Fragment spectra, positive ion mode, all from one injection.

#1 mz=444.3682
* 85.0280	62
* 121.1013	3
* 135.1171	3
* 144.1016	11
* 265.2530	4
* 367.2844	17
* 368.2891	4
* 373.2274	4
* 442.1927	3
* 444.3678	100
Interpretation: Fragments are those of a acylcarnitine. Mass fits CAR 18:0;O, C25H49NO5, as [M+H]+. Eluted at 6.1 min.
Assigned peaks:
- 85.0280 C4H5O2+
- 121.1013 C9H13+
- 135.1171 C10H15+
- 144.1016 C7H14NO2+
- 265.2530 C18H33O+
- 367.2844 C22H39O4+ loss of C3H11NO
- 444.3678 precursor

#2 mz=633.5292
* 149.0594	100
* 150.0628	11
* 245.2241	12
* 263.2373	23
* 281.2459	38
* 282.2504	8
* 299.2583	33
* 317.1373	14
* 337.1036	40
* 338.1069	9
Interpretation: Ion formula C36H73O8+; adduct and structure open. Class: Fatty Acyls. Estimated probability 0.99. Eluted at 6.1 min.
Assigned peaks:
- 149.0594 C9H9O2+
- 263.2373 C18H31O+
- 281.2459 C18H33O2+
- 299.2583 C18H35O3+

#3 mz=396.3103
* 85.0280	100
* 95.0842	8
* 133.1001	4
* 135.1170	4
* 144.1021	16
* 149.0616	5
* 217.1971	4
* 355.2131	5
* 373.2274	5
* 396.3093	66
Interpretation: Ion formula C23H42NO4+; adduct and structure open. Class: Fatty Acyls. Estimated probability 1.00. Eluted at 6.2 min.
Assigned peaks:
- 85.0280 C4H5O2+
- 133.1001 C10H13+
- 135.1170 C10H15+
- 144.1021 C7H14NO2+
- 217.1971 C16H25+
- 396.3093 precursor

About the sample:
Organism or sample type: Homo sapiens
Mass spectrometer: maXis
Preparation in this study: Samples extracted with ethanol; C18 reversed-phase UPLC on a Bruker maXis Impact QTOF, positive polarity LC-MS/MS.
Material: feces
Clinical group: healthy late preterm infant
Method: C18 RP-UPLC maXis Impact positive mode
Keywords: SEED, untargeted metabolomics, skin, fecal, oral
